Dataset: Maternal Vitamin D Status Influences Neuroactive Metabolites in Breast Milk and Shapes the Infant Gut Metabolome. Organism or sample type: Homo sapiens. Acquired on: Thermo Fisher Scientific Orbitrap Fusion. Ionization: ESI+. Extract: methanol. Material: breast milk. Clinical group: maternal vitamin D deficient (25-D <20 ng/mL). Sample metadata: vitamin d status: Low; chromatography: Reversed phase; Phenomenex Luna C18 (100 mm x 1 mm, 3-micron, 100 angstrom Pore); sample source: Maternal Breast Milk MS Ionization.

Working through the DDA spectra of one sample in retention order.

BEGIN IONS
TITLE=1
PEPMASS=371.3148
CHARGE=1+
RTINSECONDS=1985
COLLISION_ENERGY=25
71.086 10 C5H11+
101.060 21 C5H9O2+
111.044 43 C6H7O2+
129.055 100 C6H9O3+
130.058 4
147.065 97 C6H11O4+
148.068 5
241.180 6 C14H25O3+
259.191 9 C14H27O4+
END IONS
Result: Level 2: Di(2-ethylhexyl) adipate | C22H42O4 | [M+H]+ | CCCCC(CC)COC(=O)CCCCC(=O)OCC(CC)CCCC

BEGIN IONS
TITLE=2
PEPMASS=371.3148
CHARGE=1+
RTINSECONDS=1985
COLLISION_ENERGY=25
71.086 14 C5H11+
83.049 3 C5H7O+
101.060 36 C5H9O2+
102.063 4
111.044 54 C6H7O2+
112.047 7
129.055 100 C6H9O3+
130.058 14
147.065 78 C6H11O4+
148.068 12
241.180 2 C14H25O3+
259.190 3 C14H27O4+
END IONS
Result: Formula C22H42O4, ion [M+H]+. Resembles Di(2-ethylhexyl) adipate (C(CCC(=O)OCC(CC)CCCC)CC(=O)OCC(CC)CCCC) but not peak for peak; possibly an isomer.

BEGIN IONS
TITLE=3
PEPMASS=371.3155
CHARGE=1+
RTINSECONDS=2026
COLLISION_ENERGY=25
71.086 12 C5H11+
83.049 3 C5H7O+
101.060 35 C5H9O2+
111.044 56 C6H7O2+
112.047 2
129.055 100 C6H9O3+
130.058 5
147.065 93 C6H11O4+
148.068 5
241.180 3 C14H25O3+
259.191 7 C14H27O4+
END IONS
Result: Putatively Di(2-ethylhexyl) adipate (C22H42O4, [M+H]+): CCCCC(CC)COC(=O)CCCCC(=O)OCC(CC)CCCC

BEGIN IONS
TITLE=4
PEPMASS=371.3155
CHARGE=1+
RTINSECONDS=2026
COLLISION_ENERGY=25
71.086 21 C5H11+
72.089 4
83.049 5 C5H7O+
101.060 75 C5H9O2+
102.063 8
111.044 84 C6H7O2+
112.047 12
129.055 100 C6H9O3+
130.058 13
147.065 65 C6H11O4+
148.068 9
150.934 3
202.078 4
END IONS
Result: [M+H]+ of C22H42O4. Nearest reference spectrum Di(2-ethylhexyl) adipate, CCCCC(CC)COC(=O)CCCCC(=O)OCC(CC)CCCC; the fit is partial, so an isomer is as likely.

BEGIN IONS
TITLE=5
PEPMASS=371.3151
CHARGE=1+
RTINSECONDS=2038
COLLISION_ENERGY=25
71.086 15 C5H11+
83.049 3 C5H7O+
101.060 58 C5H9O2+
111.044 75 C6H7O2+
112.047 3
129.055 100 C6H9O3+
130.058 5
147.065 75 C6H11O4+
148.068 3
202.078 3
241.180 2 C14H25O3+
259.191 4 C14H27O4+
END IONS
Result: [M+H]+ of Di(2-ethylhexyl) adipate (C22H42O4); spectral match. CCCCC(CC)COC(=O)CCCCC(=O)OCC(CC)CCCC

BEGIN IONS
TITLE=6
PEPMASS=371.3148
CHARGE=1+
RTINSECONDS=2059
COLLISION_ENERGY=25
71.086 9 C5H11+
101.060 18 C5H9O2+
111.044 41 C6H7O2+
129.054 100 C6H9O3+
130.058 5
147.065 96 C6H11O4+
148.068 4
241.180 4 C14H25O3+
259.190 7 C14H27O4+
END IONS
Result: Putatively Di(2-ethylhexyl) adipate (C22H42O4, [M+H]+): CCCCC(CC)COC(=O)CCCCC(=O)OCC(CC)CCCC

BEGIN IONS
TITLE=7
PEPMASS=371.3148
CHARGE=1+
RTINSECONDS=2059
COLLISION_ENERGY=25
71.086 15 C5H11+
83.049 4 C5H7O+
101.060 43 C5H9O2+
102.063 3
111.044 66 C6H7O2+
112.047 6
129.055 100 C6H9O3+
130.058 16
147.065 73 C6H11O4+
148.069 11
202.078 6
259.191 3 C14H27O4+
END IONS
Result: C22H42O4, [M+H]+: Di(2-ethylhexyl) adipate or an isomer (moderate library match). CCCCC(CC)COC(=O)CCCCC(=O)OCC(CC)CCCC

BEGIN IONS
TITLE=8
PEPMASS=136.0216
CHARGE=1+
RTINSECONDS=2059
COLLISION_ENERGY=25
66.965 1
109.011 6 C6H5S+
124.073 1
136.021 100 C7H6NS+ (precursor)
END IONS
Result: Ion formula C7H6NS+; adduct and structure open. (p = 0.92)

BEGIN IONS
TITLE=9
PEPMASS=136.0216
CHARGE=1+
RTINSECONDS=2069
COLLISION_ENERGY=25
59.089 2
66.985 2
67.879 2
109.011 8 C6H5S+
136.021 100 C7H6NS+ (precursor)
END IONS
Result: Ion formula C7H6NS+; adduct and structure open. (p = 0.92)

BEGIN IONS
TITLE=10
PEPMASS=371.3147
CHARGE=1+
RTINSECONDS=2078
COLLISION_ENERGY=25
71.086 12 C5H11+
83.049 2
101.060 29 C5H9O2+
111.044 52 C6H7O2+
112.047 2
129.054 100 C6H9O3+
130.058 5
147.065 87 C6H11O4+
148.068 4
241.180 3 C14H25O3+
259.190 4 C14H27O4+
END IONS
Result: Putatively Di(2-ethylhexyl) adipate (C22H42O4, [M+H]+): CCCCC(CC)COC(=O)CCCCC(=O)OCC(CC)CCCC

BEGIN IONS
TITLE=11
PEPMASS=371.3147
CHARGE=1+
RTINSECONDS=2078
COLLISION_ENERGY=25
71.086 15 C5H11+
83.049 4 C5H7O+
101.060 46 C5H9O2+
102.063 5
111.044 63 C6H7O2+
112.047 9
129.055 100 C6H9O3+
130.058 14
147.065 69 C6H11O4+
148.068 10
241.180 2 C14H25O3+
259.190 4 C14H27O4+
END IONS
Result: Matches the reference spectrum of Di(2-ethylhexyl) adipate. Formula C22H42O4, ion [M+H]+, structure O=C(CCCCC(=O)OCC(CC)CCCC)OCC(CC)CCCC.

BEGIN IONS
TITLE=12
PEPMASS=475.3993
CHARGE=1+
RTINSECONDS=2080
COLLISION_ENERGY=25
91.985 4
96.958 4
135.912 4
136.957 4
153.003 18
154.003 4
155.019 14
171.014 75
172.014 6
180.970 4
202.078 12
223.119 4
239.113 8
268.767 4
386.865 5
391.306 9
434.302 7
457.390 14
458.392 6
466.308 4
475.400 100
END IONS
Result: Not annotated.

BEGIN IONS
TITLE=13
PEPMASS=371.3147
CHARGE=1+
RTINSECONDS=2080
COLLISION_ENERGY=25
71.086 11 C5H11+
75.050 2
83.049 3
84.033 2
101.060 30 C5H9O2+
102.063 9
111.044 49 C6H7O2+
112.047 20
129.055 100 C6H9O3+
130.058 46
147.065 88 C6H11O4+
148.068 37
149.070 5
202.078 7
241.180 3 C14H25O3+
242.183 4
243.185 3
259.190 3 C14H27O4+
260.194 6
END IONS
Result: [M+H]+ of C22H42O4. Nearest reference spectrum Di(2-ethylhexyl) adipate, CCCCC(CC)COC(=O)CCCCC(=O)OCC(CC)CCCC; the fit is partial, so an isomer is as likely.

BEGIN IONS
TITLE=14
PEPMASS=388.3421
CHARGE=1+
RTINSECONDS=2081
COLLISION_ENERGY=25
71.086 8 C5H11+
78.872 3
101.060 16 C5H9O2+
111.044 39 C6H7O2+
129.055 100 C6H9O3+
130.058 3
147.065 92 C6H11O4+
202.078 9
241.179 7
259.191 15 C14H27O4+
364.857 3
371.316 7 C22H43O4+
END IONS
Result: Di(2-ethylhexyl) adipate, CCCCC(CC)COC(=O)CCCCC(=O)OCC(CC)CCCC or a close isomer (C22H42O4, [M+NH4]+). (p = 0.94).
Structure candidates for C22H42O4 [M+NH4]+, most likely first: Di(2-ethylhexyl) adipate, CCCCC(CC)COC(=O)CCCCC(=O)OCC(CC)CCCC (46%); something else (54%)

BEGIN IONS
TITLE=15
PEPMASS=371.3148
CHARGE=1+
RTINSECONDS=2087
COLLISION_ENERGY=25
71.086 13 C5H11+
83.049 3 C5H7O+
101.060 36 C5H9O2+
111.044 62 C6H7O2+
112.047 3
129.054 100 C6H9O3+
130.058 4
147.065 71 C6H11O4+
148.068 3
241.180 4 C14H25O3+
259.190 6 C14H27O4+
END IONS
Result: [M+H]+, C22H42O4, CCCCC(CC)COC(=O)CCCCC(=O)OCC(CC)CCCC, Di(2-ethylhexyl) adipate [level 2]

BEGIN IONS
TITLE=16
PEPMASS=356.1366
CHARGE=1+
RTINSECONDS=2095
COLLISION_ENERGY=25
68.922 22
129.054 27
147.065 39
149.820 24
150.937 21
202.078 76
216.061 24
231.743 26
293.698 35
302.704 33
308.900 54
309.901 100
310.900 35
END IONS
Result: No confident match or formula.

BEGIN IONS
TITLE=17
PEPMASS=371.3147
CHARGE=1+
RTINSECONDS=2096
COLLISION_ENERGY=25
71.086 12 C5H11+
83.049 2 C5H7O+
101.060 34 C5H9O2+
111.044 60 C6H7O2+
112.047 3
129.054 100 C6H9O3+
130.058 4
147.065 60 C6H11O4+
148.068 3
241.180 3 C14H25O3+
259.190 5 C14H27O4+
END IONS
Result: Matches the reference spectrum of Di(2-ethylhexyl) adipate. Formula C22H42O4, ion [M+H]+, structure CCCCC(CC)COC(=O)CCCCC(=O)OCC(CC)CCCC.

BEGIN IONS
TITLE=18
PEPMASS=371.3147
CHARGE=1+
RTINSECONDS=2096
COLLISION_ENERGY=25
71.086 12 C5H11+
83.049 3 C5H7O+
101.060 36 C5H9O2+
102.063 4
111.044 62 C6H7O2+
112.047 8
129.054 100 C6H9O3+
130.058 14
147.065 59 C6H11O4+
148.068 8
241.180 3 C14H25O3+
259.190 4 C14H27O4+
END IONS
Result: Di(2-ethylhexyl) adipate, C22H42O4, [M+H]+, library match (level 2). SMILES CCCCC(CC)COC(=O)CCCCC(=O)OCC(CC)CCCC

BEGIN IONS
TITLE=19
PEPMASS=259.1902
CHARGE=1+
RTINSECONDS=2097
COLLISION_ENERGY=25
55.054 8 C4H7+
57.070 9 C4H9+
61.974 5
66.918 6
71.086 14 C5H11+
101.060 62 C5H9O2+
111.044 63 C6H7O2+
129.055 100 C6H9O3+
147.065 79 C6H11O4+
167.093 4
195.221 5
202.078 13
251.734 5
END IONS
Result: Ion formula C14H27O4+; adduct and structure open. Likely class: Fatty Acyls. (p = 1.00)

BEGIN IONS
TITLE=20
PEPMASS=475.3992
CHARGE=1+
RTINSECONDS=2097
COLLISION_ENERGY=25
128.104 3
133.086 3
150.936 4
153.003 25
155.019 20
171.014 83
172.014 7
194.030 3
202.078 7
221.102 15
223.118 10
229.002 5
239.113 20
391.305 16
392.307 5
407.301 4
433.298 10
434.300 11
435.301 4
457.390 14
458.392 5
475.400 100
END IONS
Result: No confident match or formula.

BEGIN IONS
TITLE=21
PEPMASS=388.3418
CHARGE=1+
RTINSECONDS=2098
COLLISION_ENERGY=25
71.086 11 C5H11+
89.060 2
101.060 23 C5H9O2+
111.044 46 C6H7O2+
129.055 100 C6H9O3+
130.058 3
133.086 4
147.065 91 C6H11O4+
148.068 4
202.078 4
241.180 8
259.191 16 C14H27O4+
371.227 3
371.316 9 C22H43O4+
END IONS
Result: Di(2-ethylhexyl) adipate, CCCCC(CC)COC(=O)CCCCC(=O)OCC(CC)CCCC or a close isomer (C22H42O4, [M+NH4]+). (p = 0.94).
Structure candidates for C22H42O4 [M+NH4]+, most likely first: Di(2-ethylhexyl) adipate, CCCCC(CC)COC(=O)CCCCC(=O)OCC(CC)CCCC (46%); something else (54%)

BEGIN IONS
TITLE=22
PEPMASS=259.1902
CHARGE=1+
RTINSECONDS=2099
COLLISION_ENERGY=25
55.054 27 C4H7+
57.070 30 C4H9+
62.902 11
71.086 24 C5H11+
94.953 12
101.060 96 C5H9O2+
111.044 77 C6H7O2+
112.048 11
129.055 100 C6H9O3+
130.058 33
147.065 69 C6H11O4+
148.068 23
150.931 13
150.938 15
202.078 35
END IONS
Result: Ion formula C14H27O4+; adduct and structure open. (p = 1.00)

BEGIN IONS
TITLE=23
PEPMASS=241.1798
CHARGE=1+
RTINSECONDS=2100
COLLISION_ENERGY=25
55.054 29 C4H7+
57.070 16 C4H9+
71.086 22 C5H11+
83.049 34 C5H7O+
98.981 13
101.060 100 C5H9O2+
111.044 44 C6H7O2+
129.054 47 C6H9O3+
146.031 12
172.790 15
202.078 41
END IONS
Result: Ion formula C14H25O3+; adduct and structure open. (p = 0.99)

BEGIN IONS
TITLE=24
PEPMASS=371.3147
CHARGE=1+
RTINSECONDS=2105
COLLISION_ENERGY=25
71.086 11 C5H11+
83.049 3 C5H7O+
101.060 35 C5H9O2+
111.044 64 C6H7O2+
112.047 3
129.054 100 C6H9O3+
130.058 4
147.065 59 C6H11O4+
148.068 3
241.180 3 C14H25O3+
259.190 5 C14H27O4+
END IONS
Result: Putatively Di(2-ethylhexyl) adipate (C22H42O4, [M+H]+): CCCCC(CC)COC(=O)CCCCC(=O)OCC(CC)CCCC

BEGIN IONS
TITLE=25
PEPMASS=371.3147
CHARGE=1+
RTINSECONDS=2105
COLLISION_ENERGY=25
71.086 11 C5H11+
83.049 3 C5H7O+
101.060 37 C5H9O2+
102.063 4
111.044 63 C6H7O2+
112.047 8
129.054 100 C6H9O3+
130.058 13
147.065 56 C6H11O4+
148.068 8
241.180 3 C14H25O3+
259.191 4 C14H27O4+
END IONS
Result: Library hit: Di(2-ethylhexyl) adipate; C22H42O4; [M+H]+; CCCCC(CC)COC(=O)CCCCC(=O)OCC(CC)CCCC.
